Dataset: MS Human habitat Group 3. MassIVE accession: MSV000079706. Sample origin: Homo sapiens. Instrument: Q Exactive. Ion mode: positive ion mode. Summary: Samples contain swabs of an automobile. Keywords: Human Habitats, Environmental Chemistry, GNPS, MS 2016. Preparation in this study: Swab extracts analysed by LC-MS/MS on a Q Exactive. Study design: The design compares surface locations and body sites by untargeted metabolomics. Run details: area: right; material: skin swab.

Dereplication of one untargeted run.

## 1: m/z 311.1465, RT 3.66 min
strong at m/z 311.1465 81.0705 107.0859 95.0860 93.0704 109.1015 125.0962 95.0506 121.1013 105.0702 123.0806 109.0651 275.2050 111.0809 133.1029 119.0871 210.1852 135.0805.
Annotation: Composition C14H24NaO6+; not identified further. Another ion of the same compound would help confirm this. Estimated probability 0.97.
Peak formulas, by exact mass: m/z 81.0705 C6H9+ | m/z 93.0704 C7H9+ | m/z 95.0860 C7H11+ | m/z 105.0702 C8H9+ | m/z 107.0859 C8H11+ | m/z 109.0651 C7H9O+ | m/z 109.1015 C8H13+ | m/z 111.0809 C7H11O+ | m/z 121.1013 C9H13+ (C5H11NaO6 lost) | m/z 123.0806 C8H11O+ (C6H13NaO5 lost) | m/z 125.0962 C8H13O+ (C6H11NaO5 lost) | m/z 135.0805 C9H11O+ (C5H13NaO5 lost) | m/z 311.1465 C14H24NaO6+ (precursor)

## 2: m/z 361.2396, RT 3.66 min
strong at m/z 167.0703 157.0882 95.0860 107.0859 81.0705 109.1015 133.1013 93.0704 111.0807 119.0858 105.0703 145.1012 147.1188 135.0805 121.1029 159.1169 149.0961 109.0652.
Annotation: Composition C22H33O4+; not identified further. Estimated probability 0.99.
Peak formulas, by exact mass: m/z 81.0705 C6H9+ | m/z 93.0704 C7H9+ | m/z 95.0860 C7H11+ | m/z 105.0703 C8H9+ | m/z 107.0859 C8H11+ | m/z 109.0652 C7H9O+ | m/z 109.1015 C8H13+ | m/z 111.0807 C7H11O+ | m/z 119.0858 C9H11+ | m/z 135.0805 C9H11O+ | m/z 145.1012 C11H13+ | m/z 149.0961 C10H13O+ | m/z 159.1169 C12H15+ | m/z 167.0703 C9H11O3+ (C13H22O lost)

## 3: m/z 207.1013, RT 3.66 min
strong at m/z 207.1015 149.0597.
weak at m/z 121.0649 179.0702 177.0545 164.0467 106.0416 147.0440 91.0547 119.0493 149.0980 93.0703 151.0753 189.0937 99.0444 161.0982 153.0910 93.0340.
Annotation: Composition C12H15O3+; not identified further. Estimated probability 0.99.
Peak formulas, by exact mass: m/z 91.0547 C7H7+ (C5H8O3 lost) | m/z 93.0340 C6H5O+ (C6H10O2 lost) | m/z 93.0703 C7H9+ (C5H6O3 lost) | m/z 99.0444 C5H7O2+ (C7H8O lost) | m/z 106.0416 C7H6O+• | m/z 119.0493 C8H7O+ (C4H8O2 lost) | m/z 121.0649 C8H9O+ (C4H6O2 lost) | m/z 147.0440 C9H7O2+ (C3H8O lost) | m/z 149.0597 C9H9O2+ (C3H6O lost) | m/z 151.0753 C9H11O2+ (C3H4O lost) | m/z 153.0910 C9H13O2+ (C3H2O lost) | m/z 164.0467 C9H8O3+• | m/z 177.0545 C10H9O3+ (C2H6 lost) | m/z 179.0702 C10H11O3+ (C2H4 lost) | m/z 207.1015 C12H15O3+ (precursor)

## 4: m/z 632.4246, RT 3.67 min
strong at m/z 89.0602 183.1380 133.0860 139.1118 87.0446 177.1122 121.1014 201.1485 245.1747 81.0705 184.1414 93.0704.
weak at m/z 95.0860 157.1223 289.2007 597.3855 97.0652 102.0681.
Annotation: Ion C29H62NO13+, likely [M+NH4]+ of C29H58O13; structure open. Estimated probability 0.97.
Peak formulas, by exact mass: m/z 81.0705 C6H9+ | m/z 87.0446 C4H7O2+ | m/z 89.0602 C4H9O2+ | m/z 93.0704 C7H9+ | m/z 95.0860 C7H11+ | m/z 97.0652 C6H9O+ | m/z 121.1014 C9H13+ | m/z 139.1118 C9H15O+ | m/z 157.1223 C9H17O2+ | m/z 177.1122 C8H17O4+ | m/z 183.1380 C11H19O2+ | m/z 201.1485 C11H21O3+ | m/z 245.1747 C13H25O4+ | m/z 289.2007 C15H29O5+ | m/z 597.3855 C29H57O12+ (H2O + NH3 lost)

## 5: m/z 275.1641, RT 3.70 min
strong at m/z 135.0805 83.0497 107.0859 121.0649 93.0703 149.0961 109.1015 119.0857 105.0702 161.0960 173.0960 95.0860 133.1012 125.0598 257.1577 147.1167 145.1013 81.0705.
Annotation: Not annotated.

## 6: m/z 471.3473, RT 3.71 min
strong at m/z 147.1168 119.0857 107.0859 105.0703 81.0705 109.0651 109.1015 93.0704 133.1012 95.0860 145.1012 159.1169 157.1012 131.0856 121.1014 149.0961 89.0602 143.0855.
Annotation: Ion C30H47O4+, likely [M+H]+ of C30H46O4; structure open. Estimated probability 0.84.
Peak formulas, by exact mass: m/z 81.0705 C6H9+ | m/z 93.0704 C7H9+ | m/z 95.0860 C7H11+ | m/z 105.0703 C8H9+ | m/z 107.0859 C8H11+ | m/z 109.0651 C7H9O+ | m/z 109.1015 C8H13+ | m/z 119.0857 C9H11+ | m/z 121.1014 C9H13+ | m/z 131.0856 C10H11+ | m/z 143.0855 C11H11+ | m/z 145.1012 C11H13+ | m/z 147.1168 C11H15+ | m/z 149.0961 C10H13O+ | m/z 157.1012 C12H13+ | m/z 159.1169 C12H15+

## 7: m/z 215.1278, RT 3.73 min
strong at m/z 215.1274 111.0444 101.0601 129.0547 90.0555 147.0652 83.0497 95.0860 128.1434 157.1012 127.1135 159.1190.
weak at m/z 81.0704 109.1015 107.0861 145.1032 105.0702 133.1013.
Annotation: Composition C11H19O4+; not identified further. May be an in-source fragment. Estimated probability 1.00.
Peak formulas, by exact mass: m/z 81.0704 C6H9+ (C5H10O4 lost) | m/z 83.0497 C5H7O+ (C6H12O3 lost) | m/z 95.0860 C7H11+ (C4H8O4 lost) | m/z 101.0601 C5H9O2+ (C6H10O2 lost) | m/z 105.0702 C8H9+ (C3H10O4 lost) | m/z 107.0861 C8H11+ (C3H8O4 lost) | m/z 109.1015 C8H13+ (C3H6O4 lost) | m/z 111.0444 C6H7O2+ (C5H12O2 lost) | m/z 129.0547 C6H9O3+ (C5H10O lost) | m/z 147.0652 C6H11O4+ (C5H8 lost) | m/z 215.1274 C11H19O4+ (precursor)

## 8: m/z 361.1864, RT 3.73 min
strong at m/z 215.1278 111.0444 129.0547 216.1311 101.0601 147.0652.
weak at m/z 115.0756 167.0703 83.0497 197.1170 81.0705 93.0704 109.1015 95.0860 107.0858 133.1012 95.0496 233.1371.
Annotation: Ion C17H29O8+, likely [M+H]+ of C17H28O8; structure open. Class: Carboxylic acids and derivatives. Estimated probability 0.94.
Peak formulas, by exact mass: m/z 101.0601 C5H9O2+ | m/z 111.0444 C6H7O2+ | m/z 115.0756 C6H11O2+ | m/z 129.0547 C6H9O3+ | m/z 147.0652 C6H11O4+ | m/z 167.0703 C9H11O3+ (C8H18O5 lost) | m/z 215.1278 C11H19O4+ (C6H10O4 lost)
Structure candidates for C17H28O8 [M+H]+, most likely first: CC(C)(COC(=O)CCCCC(=O)O)COC(=O)CCCCC(=O)O 46% | 6-[5-(5-carboxypentanoyloxy)pentoxy]-6-oxohexanoic acid, O=C(O)CCCCC(=O)OCCCCCOC(=O)CCCCC(=O)O 10% | 6-[3-(5-carboxypentanoyloxy)pentoxy]-6-oxohexanoic acid, CCC(CCOC(=O)CCCCC(=O)O)OC(=O)CCCCC(=O)O 9% | 6-[2-(5-carboxypentanoyloxy)pentoxy]-6-oxohexanoic acid, CCCC(COC(=O)CCCCC(=O)O)OC(=O)CCCCC(=O)O 5% | 6-[4-(5-carboxypentanoyloxy)pentoxy]-6-oxohexanoic acid, CC(CCCOC(=O)CCCCC(=O)O)OC(=O)CCCCC(=O)O 4% | none of these 26%
